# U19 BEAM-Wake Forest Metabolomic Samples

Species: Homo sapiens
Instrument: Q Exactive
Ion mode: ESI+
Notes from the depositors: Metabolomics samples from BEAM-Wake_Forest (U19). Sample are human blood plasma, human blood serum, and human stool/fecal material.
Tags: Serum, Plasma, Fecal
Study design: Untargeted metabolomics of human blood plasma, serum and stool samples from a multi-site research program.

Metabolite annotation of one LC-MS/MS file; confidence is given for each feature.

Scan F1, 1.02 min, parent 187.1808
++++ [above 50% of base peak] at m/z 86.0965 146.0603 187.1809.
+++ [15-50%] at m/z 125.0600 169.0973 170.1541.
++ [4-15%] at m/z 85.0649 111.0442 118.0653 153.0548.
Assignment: Likely formula C10H22N2O ([M+H]+, ion C10H23N2O+).
Peak formulas, by exact mass: 187.1809 C10H23N2O+ precursor; 170.1541 C10H20NO+ loss of NH3; 86.0965 C5H12N+ loss of C5H11NO; 85.0649 C5H9O+ loss of C5H14N2

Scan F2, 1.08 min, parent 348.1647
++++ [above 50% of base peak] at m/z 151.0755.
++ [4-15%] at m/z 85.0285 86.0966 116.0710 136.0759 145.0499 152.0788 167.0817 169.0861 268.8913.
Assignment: Ion formula C15H26NO8+; adduct and structure open.
Peak formulas, by exact mass: 169.0861 C9H13O3+ loss of C6H13NO5; 151.0755 C9H11O2+ loss of C6H15NO6; 145.0499 C6H9O4+; 85.0285 C4H5O2+

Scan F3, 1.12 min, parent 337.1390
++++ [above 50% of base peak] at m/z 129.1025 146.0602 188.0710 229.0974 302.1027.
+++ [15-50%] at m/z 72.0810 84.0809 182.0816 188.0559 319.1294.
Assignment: Likely formula C16H20N2O6 ([M+H]+, ion C16H21N2O6+).
Peak formulas, by exact mass: 319.1294 C16H19N2O5+ loss of H2O; 302.1027 C16H16NO5+ loss of H2O + NH3; 229.0974 C13H13N2O2+ loss of C3H8O4; 188.0710 C11H10NO2+ loss of C5H11NO4; 188.0559 C7H10NO5+ loss of C9H11NO; 182.0816 C9H12NO3+ loss of C7H9NO3; 146.0602 C9H8NO+ loss of C7H13NO5; 129.1025 C6H13N2O+; 84.0809 C5H10N+; 72.0810 C4H10N+

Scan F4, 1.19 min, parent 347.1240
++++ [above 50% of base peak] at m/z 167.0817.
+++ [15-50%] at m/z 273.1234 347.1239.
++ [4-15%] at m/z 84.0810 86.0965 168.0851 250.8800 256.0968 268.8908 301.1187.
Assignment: Likely formula C17H18N2O6 ([M+H]+, ion C17H19N2O6+).
Peak formulas, by exact mass: 347.1239 C17H19N2O6+ precursor; 301.1187 C16H17N2O4+ loss of CH2O2; 273.1234 C15H17N2O3+ loss of C2H2O3; 256.0968 C15H14NO3+ loss of C2H5NO3; 167.0817 C8H11N2O2+ loss of C9H8O4; 86.0965 C5H12N+; 84.0810 C5H10N+

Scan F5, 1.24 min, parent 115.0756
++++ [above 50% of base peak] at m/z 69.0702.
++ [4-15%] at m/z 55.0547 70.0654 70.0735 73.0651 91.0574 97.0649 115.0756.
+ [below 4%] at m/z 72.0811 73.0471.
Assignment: Likely formula C6H10O2 ([M+H]+, ion C6H11O2+).
Structure candidates for C6H10O2 [M+H]+, most likely first: Caprolactone, O=C1CCCCCO1 0.31; 5-Hexanolide, CC1CCCC(=O)O1 0.05; Gamma-Caprolactone, CCC1CCC(=O)O1 0.04; not listed 0.60
Peak formulas, by exact mass: 115.0756 C6H11O2+ precursor; 97.0649 C6H9O+ loss of H2O; 73.0651 C4H9O+ loss of C2H2O; 69.0702 C5H9+ loss of CH2O2; 55.0547 C4H7+ loss of C2H4O2

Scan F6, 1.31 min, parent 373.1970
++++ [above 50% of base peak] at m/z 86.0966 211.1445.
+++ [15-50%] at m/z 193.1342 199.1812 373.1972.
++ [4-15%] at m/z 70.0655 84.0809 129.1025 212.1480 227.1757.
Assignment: Best ion formula, uncertain: C17H29N2O7+.
Peak formulas, by exact mass: 373.1972 C17H29N2O7+ precursor; 227.1757 C12H23N2O2+ loss of C5H6O5; 211.1445 C11H19N2O2+ loss of C6H10O5; 199.1812 C11H23N2O+ loss of C6H6O6; 193.1342 C11H17N2O+ loss of C6H12O6; 129.1025 C6H13N2O+; 86.0966 C5H12N+; 84.0809 C5H10N+; 70.0655 C4H8N+

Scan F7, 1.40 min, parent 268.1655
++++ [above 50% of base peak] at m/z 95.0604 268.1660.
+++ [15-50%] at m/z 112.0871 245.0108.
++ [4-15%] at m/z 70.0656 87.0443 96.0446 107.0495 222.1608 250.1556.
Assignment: Likely formula C13H21N3O3 ([M+H]+, ion C13H22N3O3+).
Structure candidates for C13H21N3O3 [M+H]+, most likely first: O=C(O)CCCCCCC(=O)NCCc1cnc[nH]1 (in silico) 0.10; not listed 0.90
Peak formulas, by exact mass: 268.1660 C13H22N3O3+ precursor; 250.1556 C13H20N3O2+ loss of H2O; 222.1608 C12H20N3O+ loss of CH2O2; 112.0871 C5H10N3+ loss of C8H12O3; 107.0495 C7H7O+ loss of C6H15N3O2; 96.0446 C5H6NO+ loss of C8H16N2O2; 95.0604 C5H7N2+ loss of C8H15NO3; 87.0443 C4H7O2+ loss of C9H15N3O; 70.0656 C4H8N+ loss of C9H14N2O3

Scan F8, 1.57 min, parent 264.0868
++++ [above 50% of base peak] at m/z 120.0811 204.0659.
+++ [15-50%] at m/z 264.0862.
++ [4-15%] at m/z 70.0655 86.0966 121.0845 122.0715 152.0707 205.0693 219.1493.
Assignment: Best ion formula, uncertain: C13H14NO5+.
Structure candidates for C13H13NO5 [M+H]+, most likely first: O=C(O)C=CC(=O)NC(Cc1ccccc1)C(=O)O 0.11; not listed 0.89
Peak formulas, by exact mass: 264.0862 C13H14NO5+ precursor; 204.0659 C11H10NO3+ loss of C2H4O2; 152.0707 C8H10NO2+ loss of C5H4O3; 120.0811 C8H10N+ loss of C5H4O5; 70.0655 C4H8N+ loss of C9H6O5

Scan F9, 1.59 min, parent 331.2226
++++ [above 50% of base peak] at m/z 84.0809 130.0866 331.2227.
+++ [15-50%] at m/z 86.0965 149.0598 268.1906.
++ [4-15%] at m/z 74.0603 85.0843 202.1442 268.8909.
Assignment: Likely formula C16H30N2O5 ([M+H]+, ion C16H31N2O5+).
Structure candidates for C16H30N2O5 [M+H]+, most likely first: NC(CCCCNC(=O)CCCCCCCCC(=O)O)C(=O)O (in silico) 0.12; NCCCCC(NC(=O)CCCCCCCCC(=O)O)C(=O)O (in silico) 0.07; not listed 0.81
Peak formulas, by exact mass: 331.2227 C16H31N2O5+ precursor; 268.1906 C15H26NO3+ loss of CH5NO2; 202.1442 C10H20NO3+ loss of C6H11NO2; 149.0598 C9H9O2+ loss of C7H22N2O3; 130.0866 C6H12NO2+; 86.0965 C5H12N+; 84.0809 C5H10N+; 74.0603 C3H8NO+

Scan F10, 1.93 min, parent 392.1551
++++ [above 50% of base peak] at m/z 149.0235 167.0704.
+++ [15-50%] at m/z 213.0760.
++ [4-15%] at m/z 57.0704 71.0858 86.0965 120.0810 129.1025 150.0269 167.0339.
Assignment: Likely formula C16H22O10 ([M+NH4]+, ion C16H26NO10+).
Peak formulas, by exact mass: 213.0760 C10H13O5+ loss of C6H13NO5; 167.0704 C9H11O3+; 167.0339 C8H7O4+; 149.0235 C8H5O3+; 71.0858 C5H11+; 57.0704 C4H9+

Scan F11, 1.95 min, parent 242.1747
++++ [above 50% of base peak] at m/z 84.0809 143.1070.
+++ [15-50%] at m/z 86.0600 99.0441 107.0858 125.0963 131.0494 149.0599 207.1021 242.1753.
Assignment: Ion formula C13H24NO3+; adduct and structure open.
Peak formulas, by exact mass: 242.1753 C13H24NO3+ precursor; 143.1070 C8H15O2+ loss of C5H9NO; 131.0494 C9H7O+ loss of C4H17NO2; 125.0963 C8H13O+ loss of C5H11NO2; 107.0858 C8H11+ loss of C5H13NO3; 99.0441 C5H7O2+ loss of C8H17NO

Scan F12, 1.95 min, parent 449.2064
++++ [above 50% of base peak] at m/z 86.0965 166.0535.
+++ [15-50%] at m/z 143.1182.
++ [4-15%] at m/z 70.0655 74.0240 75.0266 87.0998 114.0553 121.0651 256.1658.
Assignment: Likely formula C18H32N4O7S ([M+H]+, ion C18H33N4O7S+).
Structure candidates for C18H32N4O7S [M+H]+, most likely first: CC(=O)NC(C)C(=O)NCC(=O)NC(CC(C)C)C(=O)NC(CCS(C)=O)C(=O)O (in silico) 0.06; CCC(C)C(NC(=O)CNC(=O)C(C)NC(C)=O)C(=O)NC(CCS(C)=O)C(=O)O (in silico) 0.04; not listed 0.90
Peak formulas, by exact mass: 256.1658 C12H22N3O3+ loss of C6H11NO4S; 166.0535 C5H12NO3S+; 143.1182 C7H15N2O+; 121.0651 C8H9O+; 114.0553 C5H8NO2+; 86.0965 C5H12N+; 75.0266 C3H7S+; 74.0240 C2H4NO2+; 70.0655 C4H8N+

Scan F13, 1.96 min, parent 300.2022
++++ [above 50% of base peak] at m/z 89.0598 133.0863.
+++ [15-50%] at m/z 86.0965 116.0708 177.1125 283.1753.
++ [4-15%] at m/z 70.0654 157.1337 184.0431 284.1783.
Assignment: Ion formula C12H30NO7+; adduct and structure open.
Peak formulas, by exact mass: 283.1753 C12H27O7+ loss of NH3; 133.0863 C6H13O3+ loss of C6H17NO4; 89.0598 C4H9O2+

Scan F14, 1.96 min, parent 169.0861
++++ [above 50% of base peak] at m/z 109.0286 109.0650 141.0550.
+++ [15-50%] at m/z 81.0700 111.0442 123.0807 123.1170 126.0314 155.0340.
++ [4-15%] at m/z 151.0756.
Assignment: Unassigned.

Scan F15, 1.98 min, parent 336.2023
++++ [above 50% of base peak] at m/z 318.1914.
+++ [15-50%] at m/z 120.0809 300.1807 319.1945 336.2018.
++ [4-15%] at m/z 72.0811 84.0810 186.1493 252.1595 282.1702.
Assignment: Likely formula C15H29NO7 ([M+H]+, ion C15H30NO7+).
Peak formulas, by exact mass: 336.2018 C15H30NO7+ precursor; 318.1914 C15H28NO6+ loss of H2O; 300.1807 C15H26NO5+ loss of 2 H2O; 282.1702 C15H24NO4+ loss of 3 H2O; 252.1595 C14H22NO3+ loss of CH8O4; 186.1493 C10H20NO2+ loss of C5H10O5; 120.0809 C8H10N+; 84.0810 C5H10N+; 72.0811 C4H10N+

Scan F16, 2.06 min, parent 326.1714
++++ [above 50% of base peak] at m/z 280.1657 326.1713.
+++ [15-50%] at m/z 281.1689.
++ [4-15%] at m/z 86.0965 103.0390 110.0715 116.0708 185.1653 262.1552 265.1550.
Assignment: Likely formula C15H23N3O5 ([M+H]+, ion C15H24N3O5+). Class: Carboxylic acids and derivatives.
Structure candidates for C15H23N3O5 [M+H]+, most likely first: O=C(O)CCCCCCCC(=O)NC(Cc1cnc[nH]1)C(=O)O (in silico) 0.20; not listed 0.80
Peak formulas, by exact mass: 326.1713 C15H24N3O5+ precursor; 280.1657 C14H22N3O3+ loss of CH2O2; 265.1550 C14H21N2O3+ loss of CH3NO2; 262.1552 C14H20N3O2+ loss of CH2O2 + H2O; 185.1653 C10H21N2O+ loss of C5H3NO4; 116.0708 C5H10NO2+; 110.0715 C5H8N3+; 103.0390 C4H7O3+; 86.0965 C5H12N+

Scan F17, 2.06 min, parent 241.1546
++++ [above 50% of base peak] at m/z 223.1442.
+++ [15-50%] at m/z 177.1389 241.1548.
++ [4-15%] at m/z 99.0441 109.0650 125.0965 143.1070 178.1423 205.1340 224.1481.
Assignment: Likely formula C12H20N2O3 ([M+H]+, ion C12H21N2O3+).
Peak formulas, by exact mass: 241.1548 C12H21N2O3+ precursor; 223.1442 C12H19N2O2+ loss of H2O; 205.1340 C12H17N2O+ loss of 2 H2O; 177.1389 C11H17N2+ loss of CH2O2 + H2O; 143.1070 C8H15O2+ loss of C4H6N2O; 125.0965 C8H13O+ loss of C4H8N2O2; 109.0650 C7H9O+ loss of C5H12N2O2; 99.0441 C5H7O2+ loss of C7H14N2O

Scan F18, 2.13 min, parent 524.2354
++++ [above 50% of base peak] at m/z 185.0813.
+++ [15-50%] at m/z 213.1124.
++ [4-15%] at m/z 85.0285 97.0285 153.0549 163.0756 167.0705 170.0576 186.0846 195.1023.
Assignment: Likely formula C22H34O13 ([M+NH4]+, ion C22H38NO13+).
Peak formulas, by exact mass: 213.1124 C11H17O4+; 195.1023 C11H15O3+; 185.0813 C9H13O4+; 167.0705 C9H11O3+; 163.0756 C10H11O2+; 153.0549 C8H9O3+; 97.0285 C5H5O2+; 85.0285 C4H5O2+

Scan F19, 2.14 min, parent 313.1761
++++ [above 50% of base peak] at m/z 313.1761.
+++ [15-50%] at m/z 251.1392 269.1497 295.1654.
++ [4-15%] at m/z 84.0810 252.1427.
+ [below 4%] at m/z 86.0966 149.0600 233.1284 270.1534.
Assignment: Best ion formula, uncertain: C15H25N2O5+. This ion alone may not settle the call.
Peak formulas, by exact mass: 313.1761 C15H25N2O5+ precursor; 295.1654 C15H23N2O4+ loss of H2O; 269.1497 C13H21N2O4+ loss of C2H4O; 251.1392 C13H19N2O3+ loss of C2H6O2; 233.1284 C13H17N2O2+ loss of C2H8O3; 149.0600 C9H9O2+ loss of C6H16N2O3; 86.0966 C5H12N+; 84.0810 C5H10N+

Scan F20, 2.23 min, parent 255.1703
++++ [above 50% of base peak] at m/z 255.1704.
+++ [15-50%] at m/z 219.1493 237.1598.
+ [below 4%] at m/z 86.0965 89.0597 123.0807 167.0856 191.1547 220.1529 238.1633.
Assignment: Likely formula C13H22N2O3 ([M+H]+, ion C13H23N2O3+).
Structure candidates for C13H22N2O3 [M+H]+, most likely first: O=C(O)CCCCCCCCC(O)c1cnc[nH]1 (in silico) 0.11; not listed 0.89
Peak formulas, by exact mass: 255.1704 C13H23N2O3+ precursor; 237.1598 C13H21N2O2+ loss of H2O; 219.1493 C13H19N2O+ loss of 2 H2O; 191.1547 C12H19N2+ loss of CH2O2 + H2O; 86.0965 C5H12N+ loss of C8H11NO3

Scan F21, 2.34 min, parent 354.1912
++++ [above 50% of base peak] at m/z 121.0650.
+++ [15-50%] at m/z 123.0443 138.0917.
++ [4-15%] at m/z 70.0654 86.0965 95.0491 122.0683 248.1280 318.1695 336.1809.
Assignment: Likely formula C18H27NO6 ([M+H]+, ion C18H28NO6+).
Peak formulas, by exact mass: 336.1809 C18H26NO5+ loss of H2O; 318.1695 C18H24NO4+ loss of 2 H2O; 248.1280 C14H18NO3+ loss of C4H10O3; 138.0917 C8H12NO+; 123.0443 C7H7O2+; 121.0650 C8H9O+; 95.0491 C6H7O+; 86.0965 C5H12N+; 70.0654 C4H8N+

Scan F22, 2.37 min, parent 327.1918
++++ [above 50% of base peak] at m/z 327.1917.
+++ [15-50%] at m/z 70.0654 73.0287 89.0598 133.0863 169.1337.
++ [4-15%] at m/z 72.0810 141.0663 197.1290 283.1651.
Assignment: Best ion formula, uncertain: C16H27N2O5+.
Peak formulas, by exact mass: 327.1917 C16H27N2O5+ precursor; 283.1651 C14H23N2O4+ loss of C2H4O; 197.1290 C10H17N2O2+ loss of C6H10O3; 169.1337 C9H17N2O+ loss of C7H10O4; 141.0663 C6H9N2O2+ loss of C10H18O3; 133.0863 C6H13O3+ loss of C10H14N2O2; 89.0598 C4H9O2+; 73.0287 C3H5O2+; 72.0810 C4H10N+; 70.0654 C4H8N+

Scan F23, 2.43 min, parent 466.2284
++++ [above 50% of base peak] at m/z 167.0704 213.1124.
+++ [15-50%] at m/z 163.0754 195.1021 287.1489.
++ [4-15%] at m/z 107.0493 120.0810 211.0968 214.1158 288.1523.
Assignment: Likely formula C20H32O11 ([M+NH4]+, ion C20H36NO11+).
Structure candidates for C20H32O11 [M+NH4]+, most likely first: COc1cc(CCCO)cc(OC)c1OC(CO)COC1OC(CO)C(O)C(O)C1O (in silico) 0.14; COc1cc(OC(CO)COC2OC(CO)C(O)C(O)C2O)c(OC)cc1CCCO 0.06; not listed 0.80
Peak formulas, by exact mass: 287.1489 C14H23O6+ loss of C6H13NO5; 213.1124 C11H17O4+; 211.0968 C11H15O4+; 195.1021 C11H15O3+; 167.0704 C9H11O3+; 163.0754 C10H11O2+; 107.0493 C7H7O+

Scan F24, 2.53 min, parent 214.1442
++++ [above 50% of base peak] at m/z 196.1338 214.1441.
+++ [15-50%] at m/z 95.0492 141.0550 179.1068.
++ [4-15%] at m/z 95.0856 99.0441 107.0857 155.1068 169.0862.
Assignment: Ion formula C11H20NO3+; adduct and structure open.
Peak formulas, by exact mass: 214.1441 C11H20NO3+ precursor; 196.1338 C11H18NO2+ loss of H2O; 179.1068 C11H15O2+ loss of H2O + NH3; 169.0862 C9H13O3+ loss of C2H7N; 155.1068 C9H15O2+ loss of C2H5NO; 141.0550 C7H9O3+ loss of C4H11N; 107.0857 C8H11+ loss of C3H9NO3; 99.0441 C5H7O2+ loss of C6H13NO; 95.0856 C7H11+ loss of C4H9NO3; 95.0492 C6H7O+ loss of C5H13NO2

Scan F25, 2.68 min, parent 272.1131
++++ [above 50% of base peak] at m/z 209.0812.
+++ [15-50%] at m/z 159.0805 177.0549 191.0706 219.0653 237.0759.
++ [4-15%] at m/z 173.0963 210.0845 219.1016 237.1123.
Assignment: Likely formula C12H14O6 ([M+NH4]+, ion C12H18NO6+).
Peak formulas, by exact mass: 237.0759 C12H13O5+ loss of H2O + NH3; 219.0653 C12H11O4+ loss of 2 H2O + NH3; 209.0812 C11H13O4+ loss of CH5NO2; 191.0706 C11H11O3+ loss of CH7NO3; 177.0549 C10H9O3+ loss of C2H9NO3; 159.0805 C11H11O+ loss of CH7NO5

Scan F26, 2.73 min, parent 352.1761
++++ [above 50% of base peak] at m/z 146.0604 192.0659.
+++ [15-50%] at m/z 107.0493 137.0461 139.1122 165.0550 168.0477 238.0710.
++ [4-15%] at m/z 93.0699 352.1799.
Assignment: Likely formula C18H25NO6 ([M+H]+, ion C18H26NO6+).
Peak formulas, by exact mass: 352.1799 C18H26NO6+ precursor; 238.0710 C11H12NO5+ loss of C7H14O; 192.0659 C10H10NO3+ loss of C8H16O3; 165.0550 C9H9O3+ loss of C9H17NO3; 146.0604 C9H8NO+; 139.1122 C9H15O+; 107.0493 C7H7O+; 93.0699 C7H9+

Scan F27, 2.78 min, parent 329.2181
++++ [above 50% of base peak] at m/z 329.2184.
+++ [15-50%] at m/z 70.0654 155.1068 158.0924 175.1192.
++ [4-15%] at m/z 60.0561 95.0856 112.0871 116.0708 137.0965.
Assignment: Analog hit: a known compound | CCCC=CC(=O)NC(CCCNC(=N)N)C(=O)O | [M+H]+ | delta +58.0419 | +C3H6O. Formula C15H28N4O4, [M+H]+. The link is tentative.
Peak formulas, by exact mass: 329.2184 C15H29N4O4+ precursor; 175.1192 C6H15N4O2+ loss of C9H14O2; 158.0924 C6H12N3O2+ loss of C9H17NO2; 155.1068 C9H15O2+ loss of C6H14N4O2; 137.0965 C9H13O+ loss of C6H16N4O3; 116.0708 C5H10NO2+; 112.0871 C5H10N3+; 70.0654 C4H8N+

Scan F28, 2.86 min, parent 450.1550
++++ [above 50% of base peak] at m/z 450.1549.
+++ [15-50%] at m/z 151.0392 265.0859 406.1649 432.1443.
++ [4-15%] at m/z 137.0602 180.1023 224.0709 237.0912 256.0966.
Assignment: Likely formula C25H23NO7 ([M+H]+, ion C25H24NO7+).
Peak formulas, by exact mass: 450.1549 C25H24NO7+ precursor; 432.1443 C25H22NO6+ loss of H2O; 406.1649 C24H24NO5+ loss of CO2; 265.0859 C17H13O3+ loss of C8H11NO4; 256.0966 C15H14NO3+ loss of C10H10O4; 237.0912 C16H13O2+; 224.0709 C14H10NO2+; 180.1023 C10H14NO2+; 151.0392 C8H7O3+; 137.0602 C8H9O2+

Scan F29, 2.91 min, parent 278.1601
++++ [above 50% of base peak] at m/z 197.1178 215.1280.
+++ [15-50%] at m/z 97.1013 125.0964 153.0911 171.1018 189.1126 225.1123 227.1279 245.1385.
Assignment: Ion formula C12H24NO6+; adduct and structure open.
Peak formulas, by exact mass: 225.1123 C12H17O4+ loss of 2 H2O + NH3; 215.1280 C11H19O4+ loss of CH5NO2; 197.1178 C11H17O3+ loss of CH7NO3; 189.1126 C9H17O4+ loss of C3H7NO2; 171.1018 C9H15O3+ loss of C3H9NO3; 153.0911 C9H13O2+ loss of C3H11NO4; 125.0964 C8H13O+ loss of C4H11NO5; 97.1013 C7H13+ loss of C5H11NO6

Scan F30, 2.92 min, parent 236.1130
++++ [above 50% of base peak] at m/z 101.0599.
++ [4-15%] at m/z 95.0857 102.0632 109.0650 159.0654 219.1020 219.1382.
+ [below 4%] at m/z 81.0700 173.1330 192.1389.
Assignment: Likely formula C9H14O6 ([M+NH4]+, ion C9H18NO6+).
Structure candidates for C9H14O6 [M+NH4]+, most likely first: 1,1-diacetyloxypropan-2-yl acetate, CC(=O)OC(C)C(OC(C)=O)OC(C)=O 0.13; triacetin, CC(=O)OCC(COC(C)=O)OC(C)=O 0.04; 1-acetyloxypropan-2-yl 2-acetyloxyacetate, CC(=O)OCC(=O)OC(C)COC(C)=O 0.03; not listed 0.80
Peak formulas, by exact mass: 159.0654 C7H11O4+ loss of C2H7NO2; 109.0650 C7H9O+ loss of C2H9NO5; 101.0599 C5H9O2+ loss of C4H9NO4; 95.0857 C7H11+ loss of C2H7NO6

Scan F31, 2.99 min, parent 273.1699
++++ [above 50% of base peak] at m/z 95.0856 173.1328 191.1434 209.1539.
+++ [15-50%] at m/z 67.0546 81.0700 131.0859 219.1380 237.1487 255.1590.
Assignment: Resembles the [M+H]+ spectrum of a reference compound (O=C(O)CCCCCCCCCCC(=O)CCCCC(=O)O, m/z 315.2166); the precursor differs by -C3H6. Formula C14H24O5, [M+H]+. The link is tentative.
Peak formulas, by exact mass: 255.1590 C14H23O4+ loss of H2O; 237.1487 C14H21O3+ loss of 2 H2O; 219.1380 C14H19O2+ loss of 3 H2O; 209.1539 C13H21O2+ loss of CH2O2 + H2O; 191.1434 C13H19O+ loss of CH6O4; 173.1328 C13H17+ loss of CH8O5; 131.0859 C10H11+ loss of C4H14O5; 95.0856 C7H11+ loss of C7H14O5; 81.0700 C6H9+ loss of C8H16O5; 67.0546 C5H7+

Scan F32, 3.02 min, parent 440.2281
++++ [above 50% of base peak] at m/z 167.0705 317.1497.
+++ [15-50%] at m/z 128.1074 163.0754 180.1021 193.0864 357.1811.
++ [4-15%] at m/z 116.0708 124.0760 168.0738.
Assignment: Ion formula C22H34NO8+; adduct and structure open.
Peak formulas, by exact mass: 193.0864 C11H13O3+; 180.1021 C10H14NO2+; 167.0705 C9H11O3+; 163.0754 C10H11O2+

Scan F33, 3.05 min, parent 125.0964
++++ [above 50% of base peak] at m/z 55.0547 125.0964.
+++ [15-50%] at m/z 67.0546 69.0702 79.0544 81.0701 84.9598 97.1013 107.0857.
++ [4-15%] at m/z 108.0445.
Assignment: Ion formula C8H13O+; adduct and structure open.
Peak formulas, by exact mass: 125.0964 C8H13O+ precursor; 107.0857 C8H11+ loss of H2O; 97.1013 C7H13+ loss of CO; 81.0701 C6H9+ loss of C2H4O; 79.0544 C6H7+ loss of C2H6O; 69.0702 C5H9+ loss of C3H4O; 67.0546 C5H7+ loss of C3H6O; 55.0547 C4H7+ loss of C4H6O

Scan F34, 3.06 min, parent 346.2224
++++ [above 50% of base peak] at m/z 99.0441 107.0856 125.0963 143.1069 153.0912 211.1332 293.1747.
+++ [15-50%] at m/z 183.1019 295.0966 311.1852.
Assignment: Likely formula C17H28O6 ([M+NH4]+, ion C17H32NO6+).
Peak formulas, by exact mass: 311.1852 C17H27O5+ loss of H2O + NH3; 293.1747 C17H25O4+ loss of 2 H2O + NH3; 211.1332 C12H19O3+ loss of C5H13NO3; 183.1019 C10H15O3+ loss of C7H17NO3; 153.0912 C9H13O2+ loss of C8H19NO4; 143.1069 C8H15O2+; 125.0963 C8H13O+; 107.0856 C8H11+; 99.0441 C5H7O2+

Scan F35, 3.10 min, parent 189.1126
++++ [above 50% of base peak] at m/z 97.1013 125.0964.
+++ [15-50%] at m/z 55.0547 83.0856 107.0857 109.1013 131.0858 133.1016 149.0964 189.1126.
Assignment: Likely formula C9H16O4 ([M+H]+, ion C9H17O4+).
Structure candidates for C9H16O4 [M+H]+, most likely first: Azelaic acid, O=C(O)CCCCCCCC(=O)O 0.48; 3-ethylheptanedioic acid, CCC(CCCC(=O)O)CC(=O)O 0.03; 3,4-dimethylheptanedioic acid, CC(CCC(=O)O)C(C)CC(=O)O 0.03; not listed 0.46
Peak formulas, by exact mass: 189.1126 C9H17O4+ precursor; 125.0964 C8H13O+ loss of CH2O2 + H2O; 109.1013 C8H13+ loss of CH4O4; 107.0857 C8H11+ loss of CH6O4; 97.1013 C7H13+ loss of C2H4O4; 83.0856 C6H11+ loss of C3H6O4; 55.0547 C4H7+ loss of C5H10O4

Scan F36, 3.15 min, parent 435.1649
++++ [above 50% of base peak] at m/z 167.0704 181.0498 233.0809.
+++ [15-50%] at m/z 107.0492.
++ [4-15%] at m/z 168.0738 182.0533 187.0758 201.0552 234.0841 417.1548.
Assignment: Likely formula C22H26O9 ([M+H]+, ion C22H27O9+).
Structure candidates for C22H26O9 [M+H]+, most likely first: Ciwujiatone, COc1cc(C(=O)C2COC(c3cc(OC)c(O)c(OC)c3)C2CO)cc(OC)c1O 0.45; COc1cc(C2OCC3C2COC3(O)c2cc(OC)c(O)c(OC)c2)cc(OC)c1O (in silico) 0.03; not listed 0.52
Peak formulas, by exact mass: 417.1548 C22H25O8+ loss of H2O; 233.0809 C13H13O4+; 201.0552 C12H9O3+; 187.0758 C12H11O2+; 181.0498 C9H9O4+; 167.0704 C9H11O3+; 107.0492 C7H7O+

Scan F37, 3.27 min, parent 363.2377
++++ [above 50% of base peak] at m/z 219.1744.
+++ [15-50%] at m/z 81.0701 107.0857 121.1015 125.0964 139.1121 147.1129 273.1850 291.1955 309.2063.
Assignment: Likely formula C18H34O7 ([M+H]+, ion C18H35O7+).
Peak formulas, by exact mass: 309.2063 C18H29O4+ loss of 3 H2O; 291.1955 C18H27O3+ loss of H8O4; 273.1850 C18H25O2+ loss of H10O5; 219.1744 C15H23O+ loss of C3H12O6; 139.1121 C9H15O+; 125.0964 C8H13O+; 121.1015 C9H13+; 107.0857 C8H11+; 81.0701 C6H9+

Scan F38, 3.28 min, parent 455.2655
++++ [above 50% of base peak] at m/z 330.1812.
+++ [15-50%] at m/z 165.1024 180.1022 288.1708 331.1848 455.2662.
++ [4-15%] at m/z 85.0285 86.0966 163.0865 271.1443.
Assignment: Ion formula C25H35N4O4+; adduct and structure open.
Peak formulas, by exact mass: 455.2662 C25H35N4O4+ precursor; 330.1812 C18H24N3O3+ loss of C7H11NO; 288.1708 C16H22N3O2+ loss of C9H13NO2; 271.1443 C16H19N2O2+ loss of C9H16N2O2; 180.1022 C10H14NO2+; 165.1024 C9H13N2O+; 163.0865 C9H11N2O+; 86.0966 C5H12N+; 85.0285 C4H5O2+
